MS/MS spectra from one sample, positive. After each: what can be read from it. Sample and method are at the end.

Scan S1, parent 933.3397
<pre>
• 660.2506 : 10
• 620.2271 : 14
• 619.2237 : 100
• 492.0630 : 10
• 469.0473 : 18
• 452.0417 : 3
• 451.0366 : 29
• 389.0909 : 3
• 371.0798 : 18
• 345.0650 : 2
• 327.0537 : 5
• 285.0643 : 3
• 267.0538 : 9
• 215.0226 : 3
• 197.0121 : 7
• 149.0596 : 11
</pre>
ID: Not annotated. tR 6.0 min.

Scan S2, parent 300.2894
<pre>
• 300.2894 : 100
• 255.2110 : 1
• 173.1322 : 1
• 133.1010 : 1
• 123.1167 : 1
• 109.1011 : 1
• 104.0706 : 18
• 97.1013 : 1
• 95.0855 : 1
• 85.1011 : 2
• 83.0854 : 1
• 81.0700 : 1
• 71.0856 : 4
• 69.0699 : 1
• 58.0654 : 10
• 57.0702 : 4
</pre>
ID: The ion is C18H38NO2+. tR 6.0 min.
Chance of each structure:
  laurcetium, CCCCCCCCCCCC[N+](C)(C)CC(=O)OCC as [M]+ (6%)
  carboxymethyl-dimethyl-tetradecylazanium, CCCCCCCCCCCCCC[N+](C)(C)CC(=O)O as [M+H]+ (4%)
  something else (90%)
Fragment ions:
  m/z 57.0702 C4H9+
  m/z 58.0654 C3H8N+
  m/z 71.0856 C5H11+
  m/z 85.1011 C6H13+
  m/z 104.0706 C4H10NO2+ (loss of C14H28)
  m/z 109.1011 C8H13+ (loss of C10H25NO2)
  m/z 133.1010 C10H13+ (loss of C8H25NO2)
  m/z 300.2894 precursor

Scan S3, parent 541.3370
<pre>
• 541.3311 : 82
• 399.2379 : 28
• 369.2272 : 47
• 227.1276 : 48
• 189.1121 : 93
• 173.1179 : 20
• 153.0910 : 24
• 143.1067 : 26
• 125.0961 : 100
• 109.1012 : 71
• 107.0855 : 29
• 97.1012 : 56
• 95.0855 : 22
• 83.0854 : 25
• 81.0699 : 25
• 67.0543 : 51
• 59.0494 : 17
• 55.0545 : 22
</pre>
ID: No confident match or formula. tR 6.0 min.

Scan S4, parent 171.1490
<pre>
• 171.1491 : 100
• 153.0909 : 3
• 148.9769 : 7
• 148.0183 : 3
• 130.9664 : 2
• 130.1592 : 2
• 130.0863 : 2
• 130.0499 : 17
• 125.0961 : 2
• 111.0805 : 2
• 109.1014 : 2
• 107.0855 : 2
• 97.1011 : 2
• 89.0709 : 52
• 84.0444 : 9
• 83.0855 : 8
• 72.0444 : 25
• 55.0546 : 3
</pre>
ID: Likely formula C9H18N2O ([M+H]+, ion C9H19N2O+). tR 6.1 min.
Chance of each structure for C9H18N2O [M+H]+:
  3-Cyclohexyl-1,1-dimethylurea, CN(C)C(=O)NC1CCCCC1 (14%)
  something else (86%)
Fragment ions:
  m/z 55.0546 C4H7+ (loss of C5H12N2O)
  m/z 72.0444 C3H6NO+ (loss of C6H13N)
  m/z 83.0855 C6H11+ (loss of C3H8N2O)
  m/z 84.0444 C4H6NO+ (loss of C5H13N)
  m/z 89.0709 C3H9N2O+ (loss of C6H10)
  m/z 107.0855 C8H11+ (loss of CH8N2O)
  m/z 125.0961 C8H13O+ (loss of CH6N2)
  m/z 171.1491 precursor

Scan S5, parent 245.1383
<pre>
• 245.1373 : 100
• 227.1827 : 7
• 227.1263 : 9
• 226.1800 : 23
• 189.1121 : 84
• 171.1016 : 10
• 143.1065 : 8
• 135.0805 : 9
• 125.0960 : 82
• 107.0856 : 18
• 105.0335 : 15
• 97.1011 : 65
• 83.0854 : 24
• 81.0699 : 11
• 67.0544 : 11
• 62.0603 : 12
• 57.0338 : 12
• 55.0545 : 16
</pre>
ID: The ion is C12H21O5+. tR 6.1 min.
Fragment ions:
  m/z 55.0545 C4H7+ (loss of C8H14O5)
  m/z 57.0338 C3H5O+ (loss of C9H16O4)
  m/z 67.0544 C5H7+ (loss of C7H14O5)
  m/z 81.0699 C6H9+ (loss of C6H12O5)
  m/z 83.0854 C6H11+ (loss of C6H10O5)
  m/z 97.1011 C7H13+ (loss of C5H8O5)
  m/z 105.0335 C7H5O+ (loss of C5H16O4)
  m/z 107.0856 C8H11+ (loss of C4H10O5)
  m/z 125.0960 C8H13O+ (loss of C4H8O4)
  m/z 135.0805 C9H11O+ (loss of C3H10O4)
  m/z 143.1065 C8H15O2+ (loss of C4H6O3)
  m/z 171.1016 C9H15O3+ (loss of C3H6O2)
  m/z 189.1121 C9H17O4+ (loss of C3H4O)
  m/z 245.1373 precursor

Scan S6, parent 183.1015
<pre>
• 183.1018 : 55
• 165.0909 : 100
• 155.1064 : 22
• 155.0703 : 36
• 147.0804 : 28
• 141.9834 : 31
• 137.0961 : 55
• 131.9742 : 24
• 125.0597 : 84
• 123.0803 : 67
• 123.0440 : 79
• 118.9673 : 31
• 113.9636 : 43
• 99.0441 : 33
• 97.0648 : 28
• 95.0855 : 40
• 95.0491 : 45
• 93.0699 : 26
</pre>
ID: Likely formula C10H14O3 ([M+H]+, ion C10H15O3+). tR 6.1 min.
Fragment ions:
  m/z 93.0699 C7H9+ (loss of C3H6O3)
  m/z 95.0491 C6H7O+ (loss of C4H8O2)
  m/z 95.0855 C7H11+ (loss of C3H4O3)
  m/z 97.0648 C6H9O+ (loss of C4H6O2)
  m/z 99.0441 C5H7O2+ (loss of C5H8O)
  m/z 123.0440 C7H7O2+ (loss of C3H8O)
  m/z 123.0803 C8H11O+ (loss of C2H4O2)
  m/z 125.0597 C7H9O2+ (loss of C3H6O)
  m/z 137.0961 C9H13O+ (loss of CH2O2)
  m/z 147.0804 C10H11O+ (loss of 2 H2O)
  m/z 155.0703 C8H11O3+ (loss of C2H4)
  m/z 155.1064 C9H15O2+ (loss of CO)
  m/z 165.0909 C10H13O2+ (loss of H2O)
  m/z 183.1018 precursor

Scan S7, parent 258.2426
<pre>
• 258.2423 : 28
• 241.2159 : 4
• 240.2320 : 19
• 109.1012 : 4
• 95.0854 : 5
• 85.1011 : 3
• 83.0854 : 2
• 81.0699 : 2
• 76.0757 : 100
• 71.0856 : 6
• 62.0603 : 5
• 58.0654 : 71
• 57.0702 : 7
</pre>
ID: Likely formula C15H31NO2 ([M+H]+, ion C15H32NO2+). Likely class: Fatty Acyls. tR 6.1 min.
Chance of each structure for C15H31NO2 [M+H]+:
  Lauric isopropanolamide, CCCCCCCCCCCC(=O)NCC(C)O (30%)
  N-(3-hydroxypropyl)dodecanamide, CCCCCCCCCCCC(=O)NCCCO (3%)
  something else (67%)
Fragment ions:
  m/z 57.0702 C4H9+
  m/z 58.0654 C3H8N+
  m/z 62.0603 C2H8NO+ (loss of C13H24O)
  m/z 71.0856 C5H11+ (loss of C10H21NO2)
  m/z 76.0757 C3H10NO+ (loss of C12H22O)
  m/z 95.0854 C7H11+ (loss of C8H21NO2)
  m/z 240.2320 C15H30NO+ (loss of H2O)
  m/z 241.2159 C15H29O2+ (loss of NH3)
  m/z 258.2423 precursor

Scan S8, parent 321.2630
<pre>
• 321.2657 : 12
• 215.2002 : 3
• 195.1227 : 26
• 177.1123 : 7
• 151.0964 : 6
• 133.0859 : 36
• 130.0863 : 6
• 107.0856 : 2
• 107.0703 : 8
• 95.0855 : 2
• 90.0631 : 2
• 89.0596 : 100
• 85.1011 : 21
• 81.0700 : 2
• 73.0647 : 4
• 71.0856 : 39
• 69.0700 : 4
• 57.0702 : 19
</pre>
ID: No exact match. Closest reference: 3,6,9,12-Tetraoxatetracosan-1-ol, CCCCCCCCCCCCOCCOCCOCCOCCO ([M+H]+ 363.3105), shifted by -42.0470 (-C3H6). Ion C17H37O5+, neutral C17H36O5. Reads as C3H6 fewer (shorter chain). The scaffold is a hypothesis. tR 6.1 min.
Fragment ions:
  m/z 57.0702 C4H9+
  m/z 69.0700 C5H9+
  m/z 71.0856 C5H11+
  m/z 73.0647 C4H9O+
  m/z 85.1011 C6H13+
  m/z 107.0703 C4H11O3+
  m/z 151.0964 C6H15O4+ (loss of C11H22O)
  m/z 195.1227 C8H19O5+ (loss of C9H18)
  m/z 215.2002 C13H27O2+ (loss of C4H10O3)
  m/z 321.2657 precursor

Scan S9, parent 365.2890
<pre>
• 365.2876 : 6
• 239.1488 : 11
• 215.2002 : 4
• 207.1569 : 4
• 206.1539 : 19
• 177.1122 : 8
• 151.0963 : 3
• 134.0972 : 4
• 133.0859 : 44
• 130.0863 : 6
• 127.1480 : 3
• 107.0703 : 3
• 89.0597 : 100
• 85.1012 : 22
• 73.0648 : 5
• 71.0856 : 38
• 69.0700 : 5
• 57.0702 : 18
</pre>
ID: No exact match. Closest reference: Laureth-5, CCCCCCCCCCCCOCCOCCOCCOCCOCCO ([M+H]+ 407.3367), shifted by -42.0470 (-C3H6). Formula C19H40O6, [M+H]+. Probably C3H6 fewer (shorter chain); the site is not known. The link is tentative. tR 6.1 min.
Fragment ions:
  m/z 57.0702 C4H9+
  m/z 69.0700 C5H9+
  m/z 71.0856 C5H11+
  m/z 73.0648 C4H9O+
  m/z 85.1012 C6H13+
  m/z 89.0597 C4H9O2+
  m/z 127.1480 C9H19+
  m/z 133.0859 C6H13O3+
  m/z 151.0963 C6H15O4+
  m/z 177.1122 C8H17O4+ (loss of C11H24O2)
  m/z 239.1488 C10H23O6+ (loss of C9H18)
  m/z 365.2876 precursor

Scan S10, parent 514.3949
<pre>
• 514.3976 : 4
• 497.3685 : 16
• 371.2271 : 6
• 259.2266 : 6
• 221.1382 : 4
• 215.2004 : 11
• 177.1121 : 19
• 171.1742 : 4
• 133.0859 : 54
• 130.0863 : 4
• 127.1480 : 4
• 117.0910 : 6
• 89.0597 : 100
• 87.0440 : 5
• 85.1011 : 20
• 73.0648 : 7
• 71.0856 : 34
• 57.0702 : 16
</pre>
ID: Likely formula C25H52O9 ([M+NH4]+, ion C25H56NO9+). Likely class: Organooxygen compounds. tR 6.1 min.
Chance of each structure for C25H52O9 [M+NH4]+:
  CCCCCCCCCOCCOCCOCCOCCOCCOCCOCCOCCO (46%)
  CC(C)CCCCCCOCCOCCOCCOCCOCCOCCOCCOCCO (in silico) (3%)
  something else (51%)
Fragment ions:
  m/z 57.0702 C4H9+
  m/z 71.0856 C5H11+
  m/z 73.0648 C4H9O+
  m/z 85.1011 C6H13+
  m/z 87.0440 C4H7O2+
  m/z 89.0597 C4H9O2+
  m/z 117.0910 C6H13O2+
  m/z 133.0859 C6H13O3+
  m/z 171.1742 C11H23O+
  m/z 177.1121 C8H17O4+
  m/z 215.2004 C13H27O2+
  m/z 259.2266 C15H31O3+
  m/z 371.2271 C16H35O9+ (loss of C9H21N)
  m/z 497.3685 C25H53O9+ (loss of NH3)
  m/z 514.3976 precursor

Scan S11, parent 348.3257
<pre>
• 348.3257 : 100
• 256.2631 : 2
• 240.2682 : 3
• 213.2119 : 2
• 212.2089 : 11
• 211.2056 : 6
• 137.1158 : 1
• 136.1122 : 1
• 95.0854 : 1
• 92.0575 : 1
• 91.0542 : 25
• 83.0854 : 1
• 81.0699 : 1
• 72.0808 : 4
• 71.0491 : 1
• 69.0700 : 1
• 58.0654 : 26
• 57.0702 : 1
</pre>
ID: Likely formula C23H42NO ([M]+, ion C23H42NO+). Likely class: Benzene and substituted derivatives. tR 6.1 min.
Chance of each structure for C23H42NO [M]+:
  CCCCCCCCCCCCC(O)C[N+](C)(C)Cc1ccccc1 (in silico) (14%)
  CCCCCCCCCCCC(O)CC[N+](C)(C)Cc1ccccc1 (in silico) (7%)
  something else (79%)
Fragment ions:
  m/z 58.0654 C3H8N+
  m/z 71.0491 C4H7O+
  m/z 72.0808 C4H10N+
  m/z 91.0542 C7H7+
  m/z 95.0854 C7H11+
  m/z 136.1122 C9H14N+
  m/z 211.2056 C14H27O+ (loss of C9H15N)
  m/z 240.2682 C16H34N+ (loss of C7H8O)
  m/z 256.2631 C16H34NO+ (loss of C7H8)
  m/z 348.3257 precursor

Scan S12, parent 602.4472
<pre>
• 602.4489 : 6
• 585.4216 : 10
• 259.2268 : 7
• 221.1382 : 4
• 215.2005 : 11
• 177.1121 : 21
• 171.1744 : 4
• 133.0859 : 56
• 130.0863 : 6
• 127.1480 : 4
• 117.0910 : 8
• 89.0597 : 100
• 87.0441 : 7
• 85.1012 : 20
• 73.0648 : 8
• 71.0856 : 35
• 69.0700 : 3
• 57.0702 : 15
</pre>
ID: The ion is C29H64NO11+. Likely class: Organooxygen compounds. tR 6.2 min.
Fragment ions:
  m/z 57.0702 C4H9+
  m/z 71.0856 C5H11+
  m/z 73.0648 C4H9O+
  m/z 85.1012 C6H13+
  m/z 87.0441 C4H7O2+
  m/z 89.0597 C4H9O2+
  m/z 117.0910 C6H13O2+
  m/z 133.0859 C6H13O3+
  m/z 177.1121 C8H17O4+
  m/z 215.2005 C13H27O2+
  m/z 221.1382 C10H21O5+
  m/z 259.2268 C15H31O3+
  m/z 585.4216 C29H61O11+ (loss of NH3)
  m/z 602.4489 precursor

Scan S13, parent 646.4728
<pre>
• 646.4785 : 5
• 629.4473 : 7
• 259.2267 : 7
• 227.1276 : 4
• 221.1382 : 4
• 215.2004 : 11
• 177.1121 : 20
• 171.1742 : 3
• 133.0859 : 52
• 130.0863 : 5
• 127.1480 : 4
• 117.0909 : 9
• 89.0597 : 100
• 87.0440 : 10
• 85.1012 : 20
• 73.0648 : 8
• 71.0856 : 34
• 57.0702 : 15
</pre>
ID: The ion is C31H68NO12+. Likely class: Organooxygen compounds. tR 6.2 min.
Fragment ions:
  m/z 57.0702 C4H9+
  m/z 71.0856 C5H11+
  m/z 73.0648 C4H9O+
  m/z 85.1012 C6H13+
  m/z 87.0440 C4H7O2+
  m/z 89.0597 C4H9O2+
  m/z 117.0909 C6H13O2+
  m/z 133.0859 C6H13O3+
  m/z 177.1121 C8H17O4+
  m/z 215.2004 C13H27O2+
  m/z 259.2267 C15H31O3+
  m/z 629.4473 C31H65O12+ (loss of NH3)
  m/z 646.4785 precursor

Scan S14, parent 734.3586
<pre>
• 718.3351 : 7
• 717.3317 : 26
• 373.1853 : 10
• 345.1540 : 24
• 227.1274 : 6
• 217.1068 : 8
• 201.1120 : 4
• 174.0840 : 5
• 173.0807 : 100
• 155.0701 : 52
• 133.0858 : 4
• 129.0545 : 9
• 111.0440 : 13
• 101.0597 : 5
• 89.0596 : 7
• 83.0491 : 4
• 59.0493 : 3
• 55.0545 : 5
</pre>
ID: Likely formula C34H52O16 ([M+NH4]+, ion C34H56NO16+). Likely class: Carboxylic acids and derivatives. tR 6.2 min.
Fragment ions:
  m/z 55.0545 C4H7+
  m/z 89.0596 C4H9O2+
  m/z 101.0597 C5H9O2+
  m/z 111.0440 C6H7O2+
  m/z 129.0545 C6H9O3+
  m/z 155.0701 C8H11O3+
  m/z 173.0807 C8H13O4+
  m/z 217.1068 C10H17O5+
  m/z 227.1274 C12H19O4+
  m/z 345.1540 C16H25O8+
  m/z 373.1853 C18H29O8+
  m/z 717.3317 C34H53O16+ (loss of NH3)

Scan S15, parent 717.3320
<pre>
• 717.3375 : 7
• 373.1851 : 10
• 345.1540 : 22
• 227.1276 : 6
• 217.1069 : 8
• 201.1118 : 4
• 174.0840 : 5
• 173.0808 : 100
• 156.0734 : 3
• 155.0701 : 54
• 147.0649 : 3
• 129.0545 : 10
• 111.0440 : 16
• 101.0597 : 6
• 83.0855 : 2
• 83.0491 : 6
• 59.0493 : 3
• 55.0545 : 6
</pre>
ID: The ion is C34H53O16+. tR 6.2 min.
Chance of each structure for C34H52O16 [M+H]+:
  O=C(O)C1CCCCC1C(=O)OCC(COCC(CO)(CO)CO)(COC(=O)C1CCCCC1C(=O)O)COC(=O)C1CCCCC1C(=O)O (15%)
  something else (85%)
Fragment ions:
  m/z 55.0545 C4H7+
  m/z 83.0491 C5H7O+
  m/z 101.0597 C5H9O2+
  m/z 111.0440 C6H7O2+
  m/z 129.0545 C6H9O3+
  m/z 155.0701 C8H11O3+
  m/z 173.0808 C8H13O4+
  m/z 217.1069 C10H17O5+
  m/z 227.1276 C12H19O4+
  m/z 345.1540 C16H25O8+
  m/z 373.1851 C18H29O8+
  m/z 717.3375 precursor

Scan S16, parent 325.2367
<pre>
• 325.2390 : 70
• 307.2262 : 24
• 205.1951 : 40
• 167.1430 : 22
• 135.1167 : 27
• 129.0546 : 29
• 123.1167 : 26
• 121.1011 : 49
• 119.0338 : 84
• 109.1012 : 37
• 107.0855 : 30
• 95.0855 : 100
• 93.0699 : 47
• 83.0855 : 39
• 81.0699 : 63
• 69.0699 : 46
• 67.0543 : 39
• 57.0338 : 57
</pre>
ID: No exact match. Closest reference: MG 16:1 ([M+H-H2O]+ 311.2581), shifted by +13.9793 (+O -H2). That gives C19H33O4+. Most simply CH2 oxidized to a carbonyl, position undetermined. The formula is firmer than the structure. tR 6.2 min.
Fragment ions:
  m/z 57.0338 C3H5O+
  m/z 67.0543 C5H7+
  m/z 69.0699 C5H9+
  m/z 81.0699 C6H9+
  m/z 83.0855 C6H11+
  m/z 93.0699 C7H9+
  m/z 95.0855 C7H11+
  m/z 107.0855 C8H11+
  m/z 109.1012 C8H13+
  m/z 121.1011 C9H13+
  m/z 123.1167 C9H15+
  m/z 135.1167 C10H15+ (loss of C9H18O4)
  m/z 167.1430 C11H19O+ (loss of C8H14O3)
  m/z 325.2390 precursor

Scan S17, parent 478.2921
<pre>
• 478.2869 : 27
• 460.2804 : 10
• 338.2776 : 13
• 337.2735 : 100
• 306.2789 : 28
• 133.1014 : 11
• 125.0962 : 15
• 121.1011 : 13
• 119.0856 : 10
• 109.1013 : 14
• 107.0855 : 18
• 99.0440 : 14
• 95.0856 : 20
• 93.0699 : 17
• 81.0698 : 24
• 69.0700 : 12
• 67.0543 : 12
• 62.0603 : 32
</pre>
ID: LPE 18:2, C23H44NO7P, [M+H]+; lysophosphatidylethanolamine by its class-specific fragments. tR 6.2 min.
Fragment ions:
  m/z 62.0603 C2H8NO+
  m/z 67.0543 C5H7+
  m/z 69.0700 C5H9+
  m/z 81.0698 C6H9+
  m/z 93.0699 C7H9+
  m/z 95.0856 C7H11+
  m/z 99.0440 C5H7O2+
  m/z 107.0855 C8H11+
  m/z 109.1013 C8H13+
  m/z 119.0856 C9H11+
  m/z 121.1011 C9H13+
  m/z 125.0962 C8H13O+
  m/z 133.1014 C10H13+
  m/z 306.2789 C20H36NO+ (loss of C3H9O6P)
  m/z 337.2735 C21H37O3+ (loss of C2H8NO4P)
  m/z 460.2804 C23H43NO6P+ (loss of H2O)
  m/z 478.2869 precursor

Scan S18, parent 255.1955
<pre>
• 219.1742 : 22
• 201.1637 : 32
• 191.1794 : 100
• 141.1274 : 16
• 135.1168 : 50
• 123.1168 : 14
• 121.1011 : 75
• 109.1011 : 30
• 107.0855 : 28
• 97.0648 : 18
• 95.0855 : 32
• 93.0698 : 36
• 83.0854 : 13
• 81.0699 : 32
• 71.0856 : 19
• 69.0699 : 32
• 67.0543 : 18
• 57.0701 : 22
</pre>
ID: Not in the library, but it fragments like FA 14:1 offset by +27.9949 = +CO. So [M+H]+ of C15H26O3. The formula is firmer than the structure. tR 6.2 min.
Fragment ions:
  m/z 57.0701 C4H9+ (loss of C11H18O3)
  m/z 67.0543 C5H7+ (loss of C10H20O3)
  m/z 69.0699 C5H9+ (loss of C10H18O3)
  m/z 71.0856 C5H11+ (loss of C10H16O3)
  m/z 81.0699 C6H9+ (loss of C9H18O3)
  m/z 83.0854 C6H11+ (loss of C9H16O3)
  m/z 93.0698 C7H9+ (loss of C8H18O3)
  m/z 95.0855 C7H11+ (loss of C8H16O3)
  m/z 97.0648 C6H9O+ (loss of C9H18O2)
  m/z 107.0855 C8H11+ (loss of C7H16O3)
  m/z 109.1011 C8H13+ (loss of C7H14O3)
  m/z 121.1011 C9H13+ (loss of C6H14O3)
  m/z 123.1168 C9H15+ (loss of C6H12O3)
  m/z 135.1168 C10H15+ (loss of C5H12O3)
  m/z 191.1794 C14H23+ (loss of CH2O2 + H2O)
  m/z 219.1742 C15H23O+ (loss of 2 H2O)

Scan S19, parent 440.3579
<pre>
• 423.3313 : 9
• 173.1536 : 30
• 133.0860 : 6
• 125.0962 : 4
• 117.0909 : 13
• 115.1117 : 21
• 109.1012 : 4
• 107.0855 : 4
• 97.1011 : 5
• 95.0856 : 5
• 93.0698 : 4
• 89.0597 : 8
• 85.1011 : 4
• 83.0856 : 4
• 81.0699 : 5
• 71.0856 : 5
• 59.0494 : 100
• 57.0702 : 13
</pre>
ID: Likely formula C22H46O7 ([M+NH4]+, ion C22H50NO7+). Likely class: Organooxygen compounds. tR 6.2 min.
Chance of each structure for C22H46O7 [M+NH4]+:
  CCCCOCC(C)OCC(C)OCC(C)OCC(C)OCC(C)OCC(C)O (22%)
  CCCCOC(C)COC(C)COC(C)COC(C)COC(C)COC(C)CO (12%)
  something else (66%)
Fragment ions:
  m/z 57.0702 C4H9+
  m/z 59.0494 C3H7O+
  m/z 71.0856 C5H11+
  m/z 81.0699 C6H9+
  m/z 85.1011 C6H13+
  m/z 89.0597 C4H9O2+
  m/z 95.0856 C7H11+
  m/z 97.1011 C7H13+
  m/z 109.1012 C8H13+
  m/z 115.1117 C7H15O+
  m/z 117.0909 C6H13O2+
  m/z 125.0962 C8H13O+
  m/z 133.0860 C6H13O3+
  m/z 173.1536 C10H21O2+
  m/z 423.3313 C22H47O7+ (loss of NH3)

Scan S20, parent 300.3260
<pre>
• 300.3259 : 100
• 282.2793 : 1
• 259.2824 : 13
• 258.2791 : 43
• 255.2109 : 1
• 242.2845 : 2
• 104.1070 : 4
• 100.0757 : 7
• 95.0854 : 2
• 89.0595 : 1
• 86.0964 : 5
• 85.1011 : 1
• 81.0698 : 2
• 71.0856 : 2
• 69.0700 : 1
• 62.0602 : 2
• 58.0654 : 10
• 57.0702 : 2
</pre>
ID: The ion is C19H42NO+. Likely class: Organonitrogen compounds. tR 6.3 min.
Chance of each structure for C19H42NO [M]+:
  2-hydroxypropyl-dimethyl-tetradecylazanium, CCCCCCCCCCCCCC[N+](C)(C)CC(C)O (19%)
  something else (81%)
Fragment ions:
  m/z 57.0702 C4H9+
  m/z 58.0654 C3H8N+
  m/z 62.0602 C2H8NO+
  m/z 86.0964 C5H12N+
  m/z 95.0854 C7H11+
  m/z 104.1070 C5H14NO+ (loss of C14H28)
  m/z 242.2845 C16H36N+ (loss of C3H6O)
  m/z 258.2791 C16H36NO+ (loss of C3H6)
  m/z 300.3259 precursor

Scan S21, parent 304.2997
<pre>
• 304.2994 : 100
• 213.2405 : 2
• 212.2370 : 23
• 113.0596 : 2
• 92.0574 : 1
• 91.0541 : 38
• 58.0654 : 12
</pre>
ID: [M]+ of C21H38N: Benzododecinium, CCCCCCCCCCCC[N+](C)(C)Cc1ccccc1, or an isomer much like it. Likely class: Benzene and substituted derivatives. tR 6.3 min.
Chance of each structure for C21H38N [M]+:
  Benzododecinium, CCCCCCCCCCCC[N+](C)(C)Cc1ccccc1 (97%)
  something else (3%)
Fragment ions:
  m/z 58.0654 C3H8N+
  m/z 91.0541 C7H7+
  m/z 212.2370 C14H30N+ (loss of C7H8)
  m/z 304.2994 precursor

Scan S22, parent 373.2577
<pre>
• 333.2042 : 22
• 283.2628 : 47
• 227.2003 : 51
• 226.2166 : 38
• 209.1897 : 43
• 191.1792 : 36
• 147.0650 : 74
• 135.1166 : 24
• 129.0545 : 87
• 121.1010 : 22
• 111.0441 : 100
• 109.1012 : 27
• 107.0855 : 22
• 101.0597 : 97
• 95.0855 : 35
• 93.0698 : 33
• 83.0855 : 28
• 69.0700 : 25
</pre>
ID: Likely formula C20H36O6 ([M+H]+, ion C20H37O6+). tR 6.3 min.
Fragment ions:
  m/z 69.0700 C5H9+
  m/z 83.0855 C6H11+
  m/z 93.0698 C7H9+
  m/z 95.0855 C7H11+
  m/z 101.0597 C5H9O2+
  m/z 107.0855 C8H11+
  m/z 109.1012 C8H13+
  m/z 111.0441 C6H7O2+
  m/z 121.1010 C9H13+
  m/z 129.0545 C6H9O3+
  m/z 135.1166 C10H15+
  m/z 147.0650 C6H11O4+
  m/z 191.1792 C14H23+ (loss of C6H14O6)
  m/z 209.1897 C14H25O+ (loss of C6H12O5)
  m/z 227.2003 C14H27O2+ (loss of C6H10O4)
  m/z 283.2628 C18H35O2+ (loss of C2H2O4)

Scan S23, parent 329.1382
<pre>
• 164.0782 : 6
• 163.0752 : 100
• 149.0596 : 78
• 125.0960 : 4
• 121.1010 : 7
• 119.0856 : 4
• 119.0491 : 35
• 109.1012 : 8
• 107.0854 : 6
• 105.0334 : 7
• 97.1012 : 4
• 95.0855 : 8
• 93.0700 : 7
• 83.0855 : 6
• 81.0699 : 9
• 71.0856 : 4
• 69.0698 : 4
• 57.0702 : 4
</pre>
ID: The ion is C19H21O5+. Likely class: Benzene and substituted derivatives. tR 6.3 min.
Fragment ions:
  m/z 57.0702 C4H9+
  m/z 69.0698 C5H9+
  m/z 81.0699 C6H9+
  m/z 83.0855 C6H11+
  m/z 93.0700 C7H9+
  m/z 95.0855 C7H11+
  m/z 97.1012 C7H13+
  m/z 105.0334 C7H5O+
  m/z 107.0854 C8H11+
  m/z 109.1012 C8H13+
  m/z 119.0491 C8H7O+
  m/z 121.1010 C9H13+
  m/z 125.0960 C8H13O+
  m/z 149.0596 C9H9O2+ (loss of C10H12O3)
  m/z 163.0752 C10H11O2+ (loss of C9H10O3)

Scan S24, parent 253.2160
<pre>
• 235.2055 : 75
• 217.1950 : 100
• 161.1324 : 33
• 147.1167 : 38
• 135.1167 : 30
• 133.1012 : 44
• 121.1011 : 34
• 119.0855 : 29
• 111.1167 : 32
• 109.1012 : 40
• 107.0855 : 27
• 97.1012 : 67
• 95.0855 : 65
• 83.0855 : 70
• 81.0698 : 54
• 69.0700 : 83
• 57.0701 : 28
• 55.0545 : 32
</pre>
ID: The ion is C16H29O2+. Likely class: Fatty Acyls. tR 6.4 min.
Fragment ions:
  m/z 55.0545 C4H7+ (loss of C12H22O2)
  m/z 57.0701 C4H9+ (loss of C12H20O2)
  m/z 69.0700 C5H9+ (loss of C11H20O2)
  m/z 81.0698 C6H9+ (loss of C10H20O2)
  m/z 83.0855 C6H11+ (loss of C10H18O2)
  m/z 95.0855 C7H11+ (loss of C9H18O2)
  m/z 97.1012 C7H13+ (loss of C9H16O2)
  m/z 107.0855 C8H11+ (loss of C8H18O2)
  m/z 109.1012 C8H13+ (loss of C8H16O2)
  m/z 111.1167 C8H15+ (loss of C8H14O2)
  m/z 119.0855 C9H11+ (loss of C7H18O2)
  m/z 121.1011 C9H13+ (loss of C7H16O2)
  m/z 133.1012 C10H13+ (loss of C6H16O2)
  m/z 135.1167 C10H15+ (loss of C6H14O2)
  m/z 217.1950 C16H25+ (loss of 2 H2O)
  m/z 235.2055 C16H27O+ (loss of H2O)

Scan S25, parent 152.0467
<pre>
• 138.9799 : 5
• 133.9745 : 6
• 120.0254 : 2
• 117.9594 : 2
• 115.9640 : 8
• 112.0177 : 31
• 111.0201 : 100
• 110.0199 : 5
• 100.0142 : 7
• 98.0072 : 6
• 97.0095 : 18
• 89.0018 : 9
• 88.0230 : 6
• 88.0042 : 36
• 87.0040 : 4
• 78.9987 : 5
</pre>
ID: Unassigned. tR 6.4 min.

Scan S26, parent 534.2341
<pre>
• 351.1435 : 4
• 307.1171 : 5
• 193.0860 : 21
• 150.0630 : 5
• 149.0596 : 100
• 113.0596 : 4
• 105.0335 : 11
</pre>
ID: Likely formula C27H32O10 ([M+NH4]+, ion C27H36NO10+). Likely class: Benzene and substituted derivatives. tR 6.4 min.
Chance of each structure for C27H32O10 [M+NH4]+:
  O=C(CCCC(=O)OCCOCCOC(=O)c1ccccc1)OCCOCCOC(=O)c1ccccc1 (in silico) (20%)
  something else (80%)
Fragment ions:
  m/z 105.0335 C7H5O+
  m/z 113.0596 C6H9O2+
  m/z 149.0596 C9H9O2+
  m/z 193.0860 C11H13O3+
  m/z 307.1171 C16H19O6+

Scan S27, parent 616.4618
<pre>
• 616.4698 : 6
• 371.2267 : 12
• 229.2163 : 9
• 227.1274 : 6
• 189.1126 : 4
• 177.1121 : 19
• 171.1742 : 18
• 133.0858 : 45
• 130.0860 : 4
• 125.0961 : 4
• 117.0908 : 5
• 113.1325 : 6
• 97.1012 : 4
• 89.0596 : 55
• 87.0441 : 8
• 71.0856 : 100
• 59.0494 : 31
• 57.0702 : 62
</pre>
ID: Likely formula C30H62O11 ([M+NH4]+, ion C30H66NO11+). Likely class: Organooxygen compounds. tR 6.4 min.
Chance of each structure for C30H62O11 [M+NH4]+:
  CCCCCCCCOCC(C)OCC(C)OCCOCCOCCOCCOCCOCCOCCOCCO (in silico) (15%)
  something else (85%)
Fragment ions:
  m/z 57.0702 C4H9+
  m/z 59.0494 C3H7O+
  m/z 71.0856 C5H11+
  m/z 87.0441 C4H7O2+
  m/z 89.0596 C4H9O2+
  m/z 113.1325 C8H17+
  m/z 117.0908 C6H13O2+
  m/z 133.0858 C6H13O3+
  m/z 171.1742 C11H23O+
  m/z 177.1121 C8H17O4+
  m/z 189.1126 C9H17O4+
  m/z 227.1274 C12H19O4+
  m/z 229.2163 C14H29O2+
  m/z 371.2267 C16H35O9+
  m/z 616.4698 precursor

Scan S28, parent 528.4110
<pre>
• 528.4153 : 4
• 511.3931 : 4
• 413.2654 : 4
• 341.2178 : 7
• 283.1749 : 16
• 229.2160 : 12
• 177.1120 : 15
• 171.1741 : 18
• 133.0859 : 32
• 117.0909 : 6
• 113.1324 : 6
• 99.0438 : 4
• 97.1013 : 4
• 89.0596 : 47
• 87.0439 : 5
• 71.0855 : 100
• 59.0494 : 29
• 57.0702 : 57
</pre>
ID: Likely formula C26H54O9 ([M+NH4]+, ion C26H58NO9+). Likely class: Organooxygen compounds. tR 6.4 min.
Chance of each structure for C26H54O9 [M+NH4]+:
  CCCCCCCCOCC(C)OCC(C)OCCOCCOCCOCCOCCOCCO (in silico) (11%)
  CCCCCCCCCCOCCOCCOCCOCCOCCOCCOCCOCCO (3%)
  CCCCC(CC)COCC(C)OCC(C)OCCOCCOCCOCCOCCOCCO (in silico) (3%)
  something else (83%)
Fragment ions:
  m/z 57.0702 C4H9+
  m/z 59.0494 C3H7O+
  m/z 71.0855 C5H11+
  m/z 87.0439 C4H7O2+
  m/z 89.0596 C4H9O2+
  m/z 113.1324 C8H17+
  m/z 117.0909 C6H13O2+
  m/z 133.0859 C6H13O3+
  m/z 171.1741 C11H23O+
  m/z 177.1120 C8H17O4+
  m/z 229.2160 C14H29O2+
  m/z 283.1749 C12H27O7+
  m/z 341.2178 C15H33O8+ (loss of C11H25NO)
  m/z 528.4153 precursor

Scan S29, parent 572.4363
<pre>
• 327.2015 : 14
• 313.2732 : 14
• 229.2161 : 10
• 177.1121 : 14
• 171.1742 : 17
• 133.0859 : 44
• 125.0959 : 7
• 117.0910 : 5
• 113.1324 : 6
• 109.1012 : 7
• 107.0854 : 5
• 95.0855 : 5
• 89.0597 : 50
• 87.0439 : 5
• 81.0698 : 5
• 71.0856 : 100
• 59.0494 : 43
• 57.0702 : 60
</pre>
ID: Likely formula C28H58O10 ([M+NH4]+, ion C28H62NO10+). Likely class: Organooxygen compounds. tR 6.4 min.
Chance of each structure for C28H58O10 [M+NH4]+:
  CCCCCCCCOCC(C)OCC(C)OCCOCCOCCOCCOCCOCCOCCO (in silico) (13%)
  CCCCCCCCCCOCCOCCOCCOCCOCCOCCOCCOCCOCCO (3%)
  something else (84%)
Fragment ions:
  m/z 57.0702 C4H9+
  m/z 59.0494 C3H7O+
  m/z 71.0856 C5H11+
  m/z 81.0698 C6H9+
  m/z 87.0439 C4H7O2+
  m/z 89.0597 C4H9O2+
  m/z 95.0855 C7H11+
  m/z 107.0854 C8H11+
  m/z 109.1012 C8H13+
  m/z 113.1324 C8H17+
  m/z 117.0910 C6H13O2+
  m/z 125.0959 C8H13O+
  m/z 133.0859 C6H13O3+
  m/z 171.1742 C11H23O+
  m/z 177.1121 C8H17O4+
  m/z 229.2161 C14H29O2+
  m/z 313.2732 C19H37O3+
  m/z 327.2015 C14H31O8+

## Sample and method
Source given for the study: built environment
Instrument: Q Exactive
Run details: setting: office building; surface location: cafe counter; extract: 50% ethanol; material: plastic surface swab; method: C18 positive ESI Q Exactive Plus
Data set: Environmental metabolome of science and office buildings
Tags: built environment
